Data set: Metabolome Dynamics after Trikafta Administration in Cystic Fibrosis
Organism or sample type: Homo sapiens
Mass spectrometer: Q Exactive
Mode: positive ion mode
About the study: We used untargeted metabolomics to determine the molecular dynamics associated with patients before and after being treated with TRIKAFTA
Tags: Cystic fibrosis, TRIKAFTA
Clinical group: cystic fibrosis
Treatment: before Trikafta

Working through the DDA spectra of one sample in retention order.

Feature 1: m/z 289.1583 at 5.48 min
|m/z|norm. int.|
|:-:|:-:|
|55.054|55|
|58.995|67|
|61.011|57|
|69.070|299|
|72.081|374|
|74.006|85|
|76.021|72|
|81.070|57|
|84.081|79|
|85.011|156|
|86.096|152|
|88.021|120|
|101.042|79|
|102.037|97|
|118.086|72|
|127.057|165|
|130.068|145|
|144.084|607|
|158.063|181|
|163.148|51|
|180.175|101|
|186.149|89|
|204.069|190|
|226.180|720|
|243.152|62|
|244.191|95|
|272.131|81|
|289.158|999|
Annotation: C13H25N2O3S+; most likely C13H24N2O3S as [M+H]+. No structure assigned. Likely class: Carboxylic acids and derivatives.
Assigned peaks: 55.054 = C4H7+; 58.995 = C2H3S+; 61.011 = C2H5S+; 69.070 = C5H9+; 72.081 = C4H10N+; 74.006 = C2H4NS+; 76.021 = C2H6NS+; 81.070 = C6H9+; 84.081 = C5H10N+; 85.011 = C4H5S+; 86.096 = C5H12N+; 88.021 = C3H6NS+; 101.042 = C5H9S+; 102.037 = C4H8NS+; 118.086 = C5H12NO2+; 127.057 = C7H11S+; 130.068 = C6H12NS+; 144.084 = C7H14NS+; 158.063 = C7H12NOS+; 163.148 = C12H19+; 180.175 = C12H22N+; 186.149 = C10H20NO2+; 204.069 = C8H14NO3S+ (C5H11N lost); 226.180 = C13H24NO2+ (HNOS lost); 243.152 = C12H23N2OS+ (CH2O2 lost); 272.131 = C13H22NO3S+ (NH3 lost); 289.158 = precursor
Possible structures for C13H24N2O3S [M+H]+ (probability): CC(C)CC1NC(C(=O)NC(C(=O)O)C(C)C)CS1 (in silico): 0.12; CC(C)C(NC(=O)C1CSC(C(C)(C)C)N1)C(=O)O (in silico): 0.04; something else: 0.84

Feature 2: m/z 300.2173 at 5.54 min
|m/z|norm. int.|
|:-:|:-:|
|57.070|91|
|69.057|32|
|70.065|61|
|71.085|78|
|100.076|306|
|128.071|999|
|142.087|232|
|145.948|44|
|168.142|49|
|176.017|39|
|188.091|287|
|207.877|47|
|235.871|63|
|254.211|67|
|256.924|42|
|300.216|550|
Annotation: C16H30NO4+; most likely C16H29NO4 as [M+H]+. No structure assigned.
Assigned peaks: 57.070 = C4H9+; 70.065 = C4H8N+; 71.085 = C5H11+; 100.076 = C5H10NO+; 128.071 = C6H10NO2+; 142.087 = C7H12NO2+; 188.091 = C8H14NO4+; 254.211 = C15H28NO2+ (CH2O2 lost); 300.216 = precursor
Possible structures for C16H29NO4 [M+H]+ (probability): 4-(2-ethylhexoxy)-4-oxo-2-pyrrolidin-1-ylbutanoic acid, CCCCC(CC)COC(=O)CC(C(=O)O)N1CCCC1: 0.22; CCCCC(CC)COC(=O)CCN1CCCC1C(=O)O (in silico): 0.08; something else: 0.70

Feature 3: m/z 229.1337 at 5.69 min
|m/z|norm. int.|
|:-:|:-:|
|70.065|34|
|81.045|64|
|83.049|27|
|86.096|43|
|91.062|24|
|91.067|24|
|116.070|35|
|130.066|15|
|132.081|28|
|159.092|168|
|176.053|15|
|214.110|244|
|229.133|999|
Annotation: C14H17N2O+; most likely C14H16N2O as [M+H]+. No structure assigned.
Assigned peaks: 70.065 = C4H8N+; 81.045 = C4H5N2+; 83.049 = C5H7O+; 86.096 = C5H12N+; 132.081 = C9H10N+ (C5H7NO lost); 159.092 = C10H11N2+ (C4H6O lost); 214.110 = C13H14N2O+•; 229.133 = precursor
Possible structures for C14H16N2O [M+H]+ (probability): Aureusimine B, CC(C)c1ncc(Cc2ccccc2)[nH]c1=O: 0.18; something else: 0.82

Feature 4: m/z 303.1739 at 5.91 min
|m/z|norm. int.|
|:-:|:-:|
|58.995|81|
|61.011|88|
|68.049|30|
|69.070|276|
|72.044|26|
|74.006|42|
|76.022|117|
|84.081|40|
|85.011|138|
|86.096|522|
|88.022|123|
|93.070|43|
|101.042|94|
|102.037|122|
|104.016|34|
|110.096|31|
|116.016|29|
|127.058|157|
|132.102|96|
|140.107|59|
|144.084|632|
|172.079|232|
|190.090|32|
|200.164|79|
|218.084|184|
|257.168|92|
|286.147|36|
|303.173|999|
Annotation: C14H27N2O3S+; most likely C14H26N2O3S as [M+H]+. No structure assigned.
Assigned peaks: 58.995 = C2H3S+; 61.011 = C2H5S+; 68.049 = C4H6N+; 69.070 = C5H9+; 72.044 = C3H6NO+; 74.006 = C2H4NS+; 76.022 = C2H6NS+; 84.081 = C5H10N+; 85.011 = C4H5S+; 86.096 = C5H12N+; 88.022 = C3H6NS+; 93.070 = C7H9+; 101.042 = C5H9S+; 102.037 = C4H8NS+; 104.016 = C3H6NOS+; 110.096 = C7H12N+; 116.016 = C4H6NOS+; 127.058 = C7H11S+; 132.102 = C6H14NO2+; 140.107 = C8H14NO+; 144.084 = C7H14NS+; 172.079 = C8H14NOS+; 190.090 = C8H16NO2S+; 200.164 = C11H22NO2+; 218.084 = C9H16NO3S+ (C5H11N lost); 257.168 = C13H25N2OS+ (CH2O2 lost); 286.147 = C14H24NO3S+ (NH3 lost); 303.173 = precursor

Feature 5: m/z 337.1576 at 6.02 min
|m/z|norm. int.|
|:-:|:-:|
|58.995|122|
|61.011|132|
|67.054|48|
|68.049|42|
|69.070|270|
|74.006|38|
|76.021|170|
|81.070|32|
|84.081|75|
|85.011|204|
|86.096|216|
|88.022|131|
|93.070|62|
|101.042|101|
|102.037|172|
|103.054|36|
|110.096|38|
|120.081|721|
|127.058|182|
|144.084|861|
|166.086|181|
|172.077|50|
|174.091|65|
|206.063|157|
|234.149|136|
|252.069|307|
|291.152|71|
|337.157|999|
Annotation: C17H25N2O3S+; most likely C17H24N2O3S as [M+H]+. No structure assigned. Likely class: Carboxylic acids and derivatives.
Assigned peaks: 58.995 = C2H3S+; 61.011 = C2H5S+; 67.054 = C5H7+; 68.049 = C4H6N+; 69.070 = C5H9+; 74.006 = C2H4NS+; 76.021 = C2H6NS+; 84.081 = C5H10N+; 85.011 = C4H5S+; 86.096 = C5H12N+; 88.022 = C3H6NS+; 93.070 = C7H9+; 101.042 = C5H9S+; 102.037 = C4H8NS+; 103.054 = C8H7+; 110.096 = C7H12N+; 120.081 = C8H10N+; 127.058 = C7H11S+; 144.084 = C7H14NS+; 166.086 = C9H12NO2+; 172.077 = C11H10NO+; 174.091 = C11H12NO+; 206.063 = C11H12NOS+; 234.149 = C14H20NO2+; 252.069 = C12H14NO3S+ (C5H11N lost); 291.152 = C16H23N2OS+ (CH2O2 lost); 337.157 = precursor
Possible structures for C17H24N2O3S [M+H]+ (probability): CC(C)CC1NC(C(=O)NC(Cc2ccccc2)C(=O)O)CS1 (in silico): 0.15; something else: 0.85

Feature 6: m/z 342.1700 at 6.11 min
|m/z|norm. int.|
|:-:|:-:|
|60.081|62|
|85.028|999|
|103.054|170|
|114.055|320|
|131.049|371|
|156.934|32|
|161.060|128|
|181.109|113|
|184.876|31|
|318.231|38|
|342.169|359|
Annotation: Tentative composition C20H24NO4+.
Assigned peaks: 60.081 = C3H10N+; 85.028 = C4H5O2+; 103.054 = C8H7+; 114.055 = C5H8NO2+; 131.049 = C9H7O+; 161.060 = C10H9O2+; 181.109 = C10H15NO2+•; 342.169 = precursor

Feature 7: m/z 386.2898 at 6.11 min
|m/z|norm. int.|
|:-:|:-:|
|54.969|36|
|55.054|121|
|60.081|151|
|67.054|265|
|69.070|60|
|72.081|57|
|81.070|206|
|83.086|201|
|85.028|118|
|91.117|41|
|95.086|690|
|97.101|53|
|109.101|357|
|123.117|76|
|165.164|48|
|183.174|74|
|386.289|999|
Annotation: Ion formula C21H40NO5+; adduct and structure open. Likely class: Fatty Acyls.
Assigned peaks: 55.054 = C4H7+; 60.081 = C3H10N+; 67.054 = C5H7+; 69.070 = C5H9+; 72.081 = C4H10N+; 81.070 = C6H9+; 83.086 = C6H11+; 85.028 = C4H5O2+; 95.086 = C7H11+; 97.101 = C7H13+; 109.101 = C8H13+; 123.117 = C9H15+; 165.164 = C12H21+; 183.174 = C12H23O+; 386.289 = precursor

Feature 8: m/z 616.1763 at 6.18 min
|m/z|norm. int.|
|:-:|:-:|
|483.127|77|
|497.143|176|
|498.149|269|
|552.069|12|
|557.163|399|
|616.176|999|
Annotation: Unknown.

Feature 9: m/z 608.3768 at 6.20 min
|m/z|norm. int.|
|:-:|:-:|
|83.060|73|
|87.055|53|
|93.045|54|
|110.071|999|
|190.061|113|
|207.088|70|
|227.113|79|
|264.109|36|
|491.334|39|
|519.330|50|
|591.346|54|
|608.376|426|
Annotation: C29H50N7O7+; most likely C29H49N7O7 as [M+H]+. No structure assigned. Likely class: Polypeptides.
Assigned peaks: 83.060 = C4H7N2+; 87.055 = C3H7N2O+; 93.045 = C5H5N2+; 110.071 = C5H8N3+; 190.061 = C9H8N3O2+; 207.088 = C9H11N4O2+; 519.330 = C26H43N6O5+ (C3H7NO2 lost); 608.376 = precursor
Possible structures for C29H49N7O7 [M+H]+ (probability): CCCCCCCCCCCCCC(=O)NCC(=O)NC(CC(N)=O)C(=O)NC(Cc1cnc[nH]1)C(=O)NC(C)C(=O)O (in silico): 0.12; something else: 0.88

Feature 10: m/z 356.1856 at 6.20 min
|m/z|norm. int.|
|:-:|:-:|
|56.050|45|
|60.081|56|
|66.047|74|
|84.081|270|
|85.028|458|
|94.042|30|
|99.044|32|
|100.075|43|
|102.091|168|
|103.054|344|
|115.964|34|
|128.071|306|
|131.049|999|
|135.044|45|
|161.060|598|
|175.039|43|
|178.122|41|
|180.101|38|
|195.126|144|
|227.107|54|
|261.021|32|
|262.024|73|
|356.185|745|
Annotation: Ion formula C21H26NO4+; adduct and structure open. Likely class: Benzodioxoles.
Assigned peaks: 56.050 = C3H6N+; 60.081 = C3H10N+; 84.081 = C5H10N+; 85.028 = C4H5O2+; 100.075 = C5H10NO+; 102.091 = C5H12NO+; 103.054 = C8H7+; 128.071 = C6H10NO2+; 131.049 = C9H7O+; 135.044 = C8H7O2+; 161.060 = C10H9O2+; 175.039 = C10H7O3+; 178.122 = C11H16NO+; 195.126 = C11H17NO2+•; 227.107 = C15H15O2+; 356.185 = precursor

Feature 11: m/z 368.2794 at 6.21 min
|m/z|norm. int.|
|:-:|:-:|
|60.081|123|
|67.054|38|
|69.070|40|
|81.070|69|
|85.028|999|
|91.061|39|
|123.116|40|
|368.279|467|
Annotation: Ion formula C21H38NO4+; adduct and structure open. Likely class: Fatty Acyls.
Assigned peaks: 60.081 = C3H10N+; 81.070 = C6H9+; 85.028 = C4H5O2+; 123.116 = C9H15+; 368.279 = precursor

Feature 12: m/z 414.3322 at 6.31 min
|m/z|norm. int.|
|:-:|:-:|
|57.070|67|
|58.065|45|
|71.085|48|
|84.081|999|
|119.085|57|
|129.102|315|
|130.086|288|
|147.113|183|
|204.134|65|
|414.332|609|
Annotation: C22H44N3O4+; most likely C22H43N3O4 as [M+H]+. No structure assigned. Likely class: Carboxylic acids and derivatives.
Assigned peaks: 57.070 = C4H9+; 58.065 = C3H8N+; 71.085 = C5H11+; 84.081 = C5H10N+; 119.085 = C9H11+; 129.102 = C6H13N2O+; 130.086 = C6H12NO2+; 147.113 = C6H15N2O2+; 204.134 = C8H18N3O3+; 414.332 = precursor
Possible structures for C22H43N3O4 [M+H]+ (probability): CCCCCCCCCCCCCC(=O)NCC(=O)NC(CCCCN)C(=O)O (in silico): 0.22; something else: 0.78
